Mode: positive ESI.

spec = Spectrum(Id="F1", PrecMz=226.1800, ChargeState="1+", peaks={55.0547: (10, "C4H7+"), 67.0545: (10, "C5H7+"), 69.0702: (16, "C5H9+"), 81.0699: (35, "C6H9+"), 83.0855: (28, "C6H11+"), 90.9767: 22, 93.0699: (13, "C7H9+"), 95.0855: (21, "C7H11+"), 97.0646: (9, "C6H9O+"), 97.1011: (17, "C7H13+"), 107.0855: (21, "C8H11+"), 121.1013: (18, "C9H13+"), 124.1118: (11, "C8H14N+"), 163.1480: (31, "C12H19+ loss of CH5NO2"), 173.1322: 8, 180.1745: (77, "C12H22N+ loss of CH2O2"), 181.1587: (12, "C12H21O+ loss of CH3NO"), 226.1803: (100, "C13H24NO2+ (precursor)")})
-> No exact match. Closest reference: FA 13:1;O2 ([M+H-H2O]+ 227.1642), shifted by -0.9840 (+HN -O). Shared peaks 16, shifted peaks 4. That gives C13H24NO2+. Suggests O replaced by NH (such as acid to amide). The link is tentative. Retention 4.3 min.

spec = Spectrum(Id="F2", PrecMz=167.1429, ChargeState="1+", peaks={55.0547: (19, "C4H7+"), 57.0340: (12, "C3H5O+"), 67.0546: (13, "C5H7+"), 69.0702: (53, "C5H9+ loss of C6H10O"), 71.0494: (11, "C4H7O+ loss of C7H12"), 81.0700: (30, "C6H9+ loss of C5H10O"), 83.0856: (47, "C6H11+ loss of C5H8O"), 84.9598: 67, 93.0699: (36, "C7H9+ loss of C4H10O"), 95.0855: (30, "C7H11+ loss of C4H8O"), 97.0648: (13, "C6H9O+ loss of C5H10"), 107.0855: (37, "C8H11+ loss of C3H8O"), 109.1012: (24, "C8H13+ loss of C3H6O"), 111.0804: (20, "C7H11O+ loss of C4H8"), 121.1011: (25, "C9H13+ loss of C2H6O"), 123.1167: (14, "C9H15+ loss of C2H4O"), 149.1325: (91, "C11H17+ loss of H2O"), 167.1429: (100, "C11H19O+ (precursor)")})
-> The ion is C11H19O+. Estimated probability 1.00. Retention 4.4 min.

spec = Spectrum(Id="F3", PrecMz=149.1324, ChargeState="1+", peaks={55.0547: (4, "C4H7+ loss of C7H10"), 67.0546: (5, "C5H7+ loss of C6H10"), 69.0702: (10, "C5H9+ loss of C6H8"), 79.0544: (12, "C6H7+ loss of C5H10"), 81.0700: (25, "C6H9+ loss of C5H8"), 83.0857: 1, 91.0542: (4, "C7H7+ loss of C4H10"), 93.0699: (61, "C7H9+ loss of C4H8"), 94.0733: 2, 95.0490: 1, 95.0855: (4, "C7H11+ loss of C4H6"), 105.0696: 2, 107.0855: (49, "C8H11+ loss of C3H6"), 108.0888: 1, 121.0282: 1, 121.1011: (30, "C9H13+ loss of C2H4"), 122.0191: 2, 149.1325: (100, "C11H17+ (precursor)")})
-> The ion is C11H17+. Estimated probability 1.00. Retention 4.4 min.

spec = Spectrum(Id="F4", PrecMz=275.2004, ChargeState="1+", peaks={67.0547: (9, "C5H7+"), 69.0702: (11, "C5H9+"), 81.0701: (11, "C6H9+"), 91.0542: (13, "C7H7+"), 93.0698: (12, "C7H9+"), 95.0852: (12, "C7H11+"), 105.0700: (25, "C8H9+"), 107.0853: (10, "C8H11+"), 119.0855: (23, "C9H11+"), 131.0852: (9, "C10H11+"), 133.1012: (27, "C10H13+"), 145.1012: (12, "C11H13+"), 147.1170: (21, "C11H15+"), 150.0913: 15, 159.1172: (11, "C12H15+"), 257.1903: (8, "C18H25O+ loss of H2O"), 265.1399: 8, 275.2005: (100, "C18H27O2+ (precursor)")})
-> The ion is C18H27O2+. Likely class: Fatty Acyls. Estimated probability 1.00. Retention 4.4 min.

spec = Spectrum(Id="F5", PrecMz=295.0962, ChargeState="1+", peaks={67.0546: (9, "C5H7+"), 71.0857: 6, 81.0700: (11, "C6H9+"), 93.0698: (6, "C7H9+"), 95.0856: 6, 105.0699: (5, "C8H9+"), 107.0856: 8, 121.1013: 7, 123.0417: 6, 123.0805: 5, 165.1276: 4, 195.0990: 5, 237.1091: 11, 253.0861: (100, "C16H13O3+ loss of C2H2O"), 254.0890: 7, 267.1008: (9, "C17H15O3+ loss of CO"), 277.2150: 15, 295.0927: 33})
-> The ion is C18H15O4+. Estimated probability 0.92. Retention 4.4 min.

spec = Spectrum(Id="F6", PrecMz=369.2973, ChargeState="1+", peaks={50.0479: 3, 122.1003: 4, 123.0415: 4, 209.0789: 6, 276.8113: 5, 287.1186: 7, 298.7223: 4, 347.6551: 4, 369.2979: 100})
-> Unknown. Retention 4.5 min.

spec = Spectrum(Id="F7", PrecMz=195.1378, ChargeState="1+", peaks={67.0545: (55, "C5H7+"), 79.0544: (31, "C6H7+"), 81.0700: (100, "C6H9+"), 91.0542: (16, "C7H7+"), 93.0699: (62, "C7H9+"), 95.0855: (47, "C7H11+"), 97.0648: (29, "C6H9O+ loss of C6H10O"), 107.0855: (29, "C8H11+ loss of C4H8O2"), 111.0803: (14, "C7H11O+ loss of C5H8O"), 117.0696: (14, "C9H9+ loss of C3H10O2"), 131.0854: (15, "C10H11+ loss of C2H8O2"), 133.1011: (23, "C10H13+ loss of C2H6O2"), 135.0439: 15, 135.1167: (68, "C10H15+ loss of C2H4O2"), 149.1325: (37, "C11H17+ loss of CH2O2"), 159.1169: (51, "C12H15+ loss of 2 H2O"), 177.1273: (46, "C12H17O+ loss of H2O"), 195.1378: (53, "C12H19O2+ (precursor)")})
-> The ion is C12H19O2+. Estimated probability 1.00. Retention 4.5 min.

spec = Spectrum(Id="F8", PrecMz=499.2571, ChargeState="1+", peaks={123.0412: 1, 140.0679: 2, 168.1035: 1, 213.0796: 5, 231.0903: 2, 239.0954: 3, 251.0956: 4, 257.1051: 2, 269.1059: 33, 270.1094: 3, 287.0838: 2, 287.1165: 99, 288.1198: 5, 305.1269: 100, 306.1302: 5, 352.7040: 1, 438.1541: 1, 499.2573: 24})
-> No confident match or formula. Retention 4.5 min.

spec = Spectrum(Id="F9", PrecMz=177.1272, ChargeState="1+", peaks={67.0545: (9, "C5H7+"), 79.0544: (11, "C6H7+ loss of C6H10O"), 81.0700: (16, "C6H9+ loss of C6H8O"), 91.0542: (10, "C7H7+ loss of C5H10O"), 93.0699: (18, "C7H9+ loss of C5H8O"), 95.0855: (7, "C7H11+ loss of C5H6O"), 97.0648: (6, "C6H9O+ loss of C6H8"), 105.0699: (6, "C8H9+ loss of C4H8O"), 107.0855: (9, "C8H11+ loss of C4H6O"), 117.0698: (13, "C9H9+ loss of C3H8O"), 121.1011: (12, "C9H13+ loss of C3H4O"), 131.0854: (14, "C10H11+ loss of C2H6O"), 133.1011: (25, "C10H13+ loss of C2H4O"), 135.0803: (5, "C9H11O+ loss of C3H6"), 135.1167: (8, "C10H15+ loss of C2H2O"), 149.1325: (9, "C11H17+ loss of CO"), 159.1169: (44, "C12H15+ loss of H2O"), 177.1273: (100, "C12H17O+ (precursor)")})
-> The ion is C12H17O+. Estimated probability 1.00. Retention 4.5 min.

spec = Spectrum(Id="F10", PrecMz=159.1167, ChargeState="1+", peaks={55.9347: 1, 67.0546: (2, "C5H7+ loss of C7H8"), 79.0545: (3, "C6H7+ loss of C6H8"), 81.0700: (3, "C6H9+ loss of C6H6"), 91.0543: (6, "C7H7+ loss of C5H8"), 93.0700: (2, "C7H9+ loss of C5H6"), 105.0698: (8, "C8H9+ loss of C4H6"), 117.0698: (26, "C9H9+ loss of C3H6"), 118.0731: 1, 128.9503: 1, 129.0698: 1, 130.0776: 1, 131.0855: (37, "C10H11+ loss of C2H4"), 132.0895: 2, 135.9450: 1, 144.0931: 1, 157.1011: 2, 159.1168: (100, "C12H15+ (precursor)")})
-> The ion is C12H15+. Estimated probability 1.00. Retention 4.5 min.

spec = Spectrum(Id="F11", PrecMz=265.1795, ChargeState="1+", peaks={55.0546: (6, "C4H7+"), 67.0546: (19, "C5H7+"), 69.0337: (5, "C4H5O+"), 79.0543: (8, "C6H7+"), 81.0700: (26, "C6H9+"), 83.0856: (6, "C6H11+"), 86.0204: 5, 93.0701: (9, "C7H9+"), 95.0856: (27, "C7H11+"), 107.0852: (10, "C8H11+"), 109.1012: (22, "C8H13+"), 119.0855: (8, "C9H11+"), 123.0332: 6, 139.0752: (100, "C8H11O2+"), 153.0910: (56, "C9H13O2+"), 247.1687: (7, "C16H23O2+ loss of H2O"), 265.1787: (45, "C16H25O3+ (precursor)")})
-> The ion is C16H25O3+. Estimated probability 1.00. Retention 4.6 min.

spec = Spectrum(Id="F12", PrecMz=158.1538, ChargeState="1+", peaks={55.9348: 1, 57.0704: (11, "C4H9+"), 72.9344: 1, 74.0603: 1, 90.9765: 2, 102.0913: (39, "C5H12NO+ loss of C4H8"), 103.0948: 1, 106.9919: 1, 116.1070: 1, 117.9594: 1, 125.0025: 1, 128.9509: 1, 131.0854: 1, 135.9454: 1, 144.0932: 1, 146.9609: 1, 158.1540: (100, "C9H20NO+ (precursor)")})
-> Ion C9H20NO+, likely [M+H]+ of C9H19NO; structure open. Estimated probability 0.97. Retention 4.6 min.

spec = Spectrum(Id="F13", PrecMz=263.2005, ChargeState="1+", peaks={64.9777: 13, 81.0700: (20, "C6H9+"), 93.0699: (16, "C7H9+"), 95.0854: (18, "C7H11+"), 107.0854: (26, "C8H11+"), 109.1010: (13, "C8H13+"), 121.1011: (10, "C9H13+"), 133.1013: (10, "C10H13+"), 135.1167: (8, "C10H15+"), 147.1171: (16, "C11H15+"), 149.1326: (10, "C11H17+"), 151.1113: (24, "C10H15O+"), 161.1321: (12, "C12H17+"), 165.1275: (8, "C11H17O+ loss of C6H10O"), 217.1954: (8, "C16H25+ loss of CH2O2"), 227.1792: (13, "C17H23+ loss of 2 H2O"), 245.1897: (65, "C17H25O+ loss of H2O"), 263.2005: (100, "C17H27O2+ (precursor)")})
-> The ion is C17H27O2+. Estimated probability 1.00. Retention 4.6 min.

spec = Spectrum(Id="F14", PrecMz=255.1590, ChargeState="1+", peaks={57.0703: (9, "C4H9+"), 95.0857: (6, "C7H11+"), 107.0855: 3, 109.1012: (17, "C8H13+"), 123.0803: 4, 125.0963: (4, "C8H13O+"), 135.0804: (4, "C9H11O+"), 137.0961: (10, "C9H13O+"), 139.0752: (13, "C8H11O2+"), 149.1324: (11, "C11H17+"), 151.1482: (12, "C11H19+"), 167.1429: (7, "C11H19O+ loss of C3H4O3"), 175.1481: 4, 191.1429: (5, "C13H19O+ loss of CH2O2 + H2O"), 193.1585: 3, 195.1378: (100, "C12H19O2+ loss of C2H4O2"), 196.1413: 6, 255.1587: (9, "C14H23O4+ (precursor)")})
-> Ion C14H23O4+, likely [M+H]+ of C14H22O4; structure open. Estimated probability 0.91. Retention 4.7 min.

spec = Spectrum(Id="F15", PrecMz=207.0651, ChargeState="1+", peaks={84.9598: 29, 91.0542: (14, "C7H7+"), 91.8705: 6, 93.0702: (8, "C7H9+"), 113.9632: 5, 119.0489: (23, "C8H7O+ loss of C3H4O3"), 125.9860: 7, 136.0508: 8, 143.9968: 9, 147.0441: (21, "C9H7O2+ loss of C2H4O2"), 147.0801: 6, 149.0600: (9, "C9H9O2+ loss of C2H2O2"), 151.0749: (17, "C9H11O2+ loss of C2O2"), 164.0470: (29, "C9H8O3+•"), 179.0706: (29, "C10H11O3+ loss of CO"), 187.0279: 6, 192.0415: (12, "C10H8O4+•"), 207.0651: (100, "C11H11O4+ (precursor)")})
-> Ion C11H11O4+, likely [M+H]+ of C11H10O4; structure open. Estimated probability 0.94. Retention 5.0 min.

spec = Spectrum(Id="F16", PrecMz=254.1537, ChargeState="1+", peaks={91.0541: 2, 105.0699: (100, "C8H9+"), 106.0732: 3, 122.0964: (55, "C8H12N+"), 123.0998: 2, 254.1539: (23, "C17H20NO+ (precursor)")})
-> Ion C17H20NO+, likely [M+H]+ of C17H19NO; structure open. Likely class: Fatty Acyls. Estimated probability 1.00. Retention 5.0 min.

spec = Spectrum(Id="F17", PrecMz=205.1586, ChargeState="1+", peaks={81.0701: (17, "C6H9+"), 93.0699: (16, "C7H9+"), 95.0856: (16, "C7H11+"), 105.0698: (17, "C8H9+"), 107.0853: (18, "C8H11+ loss of C6H10O"), 109.1011: (9, "C8H13+ loss of C6H8O"), 113.9634: 31, 121.1012: (13, "C9H13+ loss of C5H8O"), 131.0856: (21, "C10H11+ loss of C4H10O"), 131.9742: 15, 145.1010: (30, "C11H13+ loss of C3H8O"), 147.1166: (18, "C11H15+ loss of C3H6O"), 149.0959: (11, "C10H13O+ loss of C4H8"), 159.1168: (16, "C12H15+ loss of C2H6O"), 161.1325: (30, "C12H17+ loss of C2H4O"), 177.1274: (9, "C12H17O+ loss of C2H4"), 187.1481: (91, "C14H19+ loss of H2O"), 205.1587: (100, "C14H21O+ (precursor)")})
-> The ion is C14H21O+. Estimated probability 1.00. Retention 5.1 min.

spec = Spectrum(Id="F18", PrecMz=279.1952, ChargeState="1+", peaks={55.0183: (28, "C3H3O+"), 55.0548: (22, "C4H7+"), 67.0546: (25, "C5H7+"), 81.0700: (38, "C6H9+"), 83.0492: (90, "C5H7O+"), 93.0698: (35, "C7H9+"), 95.0855: (64, "C7H11+"), 107.0855: (23, "C8H11+"), 109.0648: (68, "C7H9O+"), 109.1012: (31, "C8H13+"), 111.0803: (37, "C7H11O+"), 121.1009: (22, "C9H13+"), 123.0804: (24, "C8H11O+"), 123.1168: (22, "C9H15+"), 139.0753: (76, "C8H11O2+"), 223.2057: (93, "C15H27O+ loss of C2O2"), 251.2006: (38, "C16H27O2+ loss of CO"), 279.1952: (100, "C17H27O3+ (precursor)")})
-> The ion is C17H27O3+. Estimated probability 0.99. Retention 5.2 min.

spec = Spectrum(Id="F19", PrecMz=431.2323, ChargeState="1+", peaks={90.9769: 7, 91.0542: (26, "C7H7+"), 105.0701: (7, "C8H9+"), 117.0698: (48, "C9H9+"), 120.0806: (100, "C8H10N+"), 121.0844: 6, 123.0414: 10, 134.0962: (6, "C9H12N+"), 148.9466: 6, 152.1068: (62, "C9H14NO+"), 162.0915: (7, "C10H12NO+"), 176.1649: (5, "C9H22NO2+"), 211.0346: 6, 225.2366: 6, 226.9519: 6, 252.1389: (8, "C17H18NO+"), 376.2416: 5, 413.2228: (15, "C27H29N2O2+ loss of H2O")})
-> Ion C27H31N2O3+, likely [M+H]+ of C27H30N2O3; structure open. Likely class: Carboxylic acids and derivatives. Estimated probability 0.97. Retention 5.2 min.
Ranked candidates for C27H30N2O3 [M+H]+: O=C(CCc1ccccc1)NC(Cc1ccccc1)C(=O)NC(CO)Cc1ccccc1 (in silico) (23%) | not listed (77%)

spec = Spectrum(Id="F20", PrecMz=223.2055, ChargeState="1+", peaks={55.0547: (31, "C4H7+"), 69.0703: (13, "C5H9+"), 81.0701: (19, "C6H9+"), 83.0493: (100, "C5H7O+"), 83.0857: (7, "C6H11+"), 93.0698: (6, "C7H9+"), 95.0853: (16, "C7H11+"), 97.0648: (8, "C6H9O+"), 107.0856: (11, "C8H11+"), 109.1010: (11, "C8H13+"), 111.0802: (17, "C7H11O+"), 121.1012: (13, "C9H13+"), 123.1167: (7, "C9H15+"), 135.1172: (6, "C10H15+ loss of C5H12O"), 163.1483: (12, "C12H19+ loss of C3H8O"), 176.9804: 15, 187.1480: 10, 223.2059: (36, "C15H27O+ (precursor)")})
-> The ion is C15H27O+. Estimated probability 1.00. Retention 5.2 min.

spec = Spectrum(Id="F21", PrecMz=133.0645, ChargeState="1+", peaks={79.0543: (12, "C6H7+ loss of C3H2O"), 81.1056: 2, 89.0017: 2, 90.9475: 2, 91.0540: (7, "C7H7+ loss of C2H2O"), 92.0377: 2, 95.0489: (4, "C6H7O+ loss of C3H2"), 99.0034: 3, 103.0540: (7, "C8H7+ loss of CH2O"), 105.0698: (69, "C8H9+ loss of CO"), 106.0729: 4, 122.0191: 8, 123.0803: 26, 133.0647: (100, "C9H9O+ (precursor)")})
-> The ion is C9H9O+. Likely class: Benzene and substituted derivatives. Estimated probability 1.00. Retention 5.2 min.

spec = Spectrum(Id="F22", PrecMz=242.2841, ChargeState="1+", peaks={57.0703: (20, "C4H9+"), 71.0859: (21, "C5H11+"), 101.1308: 2, 130.1591: (10, "C8H20N+"), 159.0406: 3, 183.8578: 3, 242.2842: (100, "C16H36N+ (precursor)")})
-> The ion is C16H36N+. Likely class: Organonitrogen compounds. Estimated probability 1.00. Retention 5.4 min.

spec = Spectrum(Id="F23", PrecMz=177.1272, ChargeState="1+", peaks={79.0543: (13, "C6H7+ loss of C6H10O"), 81.0700: (18, "C6H9+ loss of C6H8O"), 91.0541: (19, "C7H7+ loss of C5H10O"), 93.0699: (28, "C7H9+ loss of C5H8O"), 95.0855: (9, "C7H11+ loss of C5H6O"), 97.0648: (9, "C6H9O+ loss of C6H8"), 107.0853: (19, "C8H11+ loss of C4H6O"), 117.0697: (20, "C9H9+ loss of C3H8O"), 119.0491: (21, "C8H7O+ loss of C4H10"), 121.1011: (12, "C9H13+ loss of C3H4O"), 131.0851: (9, "C10H11+ loss of C2H6O"), 133.1013: (25, "C10H13+ loss of C2H4O"), 135.1167: (15, "C10H15+ loss of C2H2O"), 145.0284: 14, 149.0598: 12, 159.1167: (53, "C12H15+ loss of H2O"), 172.9525: 10, 177.1273: (100, "C12H17O+ (precursor)")})
-> The ion is C12H17O+. Estimated probability 1.00. Retention 5.4 min.

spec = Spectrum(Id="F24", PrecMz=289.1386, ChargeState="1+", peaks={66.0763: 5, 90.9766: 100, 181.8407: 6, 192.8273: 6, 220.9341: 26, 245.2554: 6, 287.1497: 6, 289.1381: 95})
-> Not annotated. Retention 5.4 min.

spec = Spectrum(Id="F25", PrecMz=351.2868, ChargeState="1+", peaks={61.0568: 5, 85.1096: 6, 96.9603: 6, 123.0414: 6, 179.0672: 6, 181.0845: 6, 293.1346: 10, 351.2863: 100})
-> No annotation. Retention 5.4 min.

spec = Spectrum(Id="F26", PrecMz=324.1408, ChargeState="1+", peaks={64.9778: 8, 81.0700: (20, "C6H9+"), 115.0389: (14, "C5H7O3+"), 123.1168: (62, "C9H15+"), 155.0312: (100, "C5H8NaO4+"), 243.1454: 5, 277.1403: 47, 278.1447: 7, 279.1209: (6, "C13H20NaO5+ loss of CH3NO"), 324.1423: (29, "C14H23NNaO6+ (precursor)")})
-> Ion C14H23NNaO6+, likely [M+Na]+ of C14H23NO6; structure open. Likely class: Fatty Acyls. Estimated probability 0.97. Retention 5.5 min.

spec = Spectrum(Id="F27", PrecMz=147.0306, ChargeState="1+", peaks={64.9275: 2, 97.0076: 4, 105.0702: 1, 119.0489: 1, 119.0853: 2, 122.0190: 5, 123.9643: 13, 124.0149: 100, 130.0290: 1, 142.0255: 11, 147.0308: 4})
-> Unknown. Retention 5.6 min.

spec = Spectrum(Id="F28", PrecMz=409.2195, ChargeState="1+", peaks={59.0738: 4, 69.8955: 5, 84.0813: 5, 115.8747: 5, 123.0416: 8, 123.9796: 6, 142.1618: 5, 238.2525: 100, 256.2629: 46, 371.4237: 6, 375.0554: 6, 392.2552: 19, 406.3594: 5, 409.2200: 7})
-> Not annotated. Retention 5.7 min.

spec = Spectrum(Id="F29", PrecMz=291.1949, ChargeState="1+", peaks={55.0545: (7, "C4H7+"), 69.0702: (8, "C5H9+"), 71.0498: (7, "C4H7O+"), 81.0700: (9, "C6H9+"), 83.0223: 7, 83.0858: (10, "C6H11+"), 95.0855: (21, "C7H11+"), 105.0696: (13, "C8H9+"), 107.0852: (11, "C8H11+"), 109.1010: (9, "C8H13+"), 119.0851: (14, "C9H11+"), 121.1010: (13, "C9H13+"), 125.0953: (9, "C8H13O+"), 135.0797: (8, "C9H11O+"), 226.0394: 8, 273.2549: 7, 284.1833: 7, 291.1944: (100, "C18H27O3+ (precursor)")})
-> The ion is C18H27O3+. Estimated probability 0.95. Retention 5.7 min.

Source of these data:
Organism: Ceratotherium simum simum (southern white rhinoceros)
Instrument: Q Exactive
Study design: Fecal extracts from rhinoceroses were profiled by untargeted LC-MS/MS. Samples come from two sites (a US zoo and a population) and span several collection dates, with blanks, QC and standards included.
Sample: setting: zoo; material: feces; latitude and longitude as deposited: 32.88 N, 117.23 W; extract: methanol-water (1:1); sex: female; method: C18 reverse phase, positive ESI, Q Exactive; health: healthy
Project: SD Zoo - Rhino fecal samples 2019
Keywords: Rhino, fecal
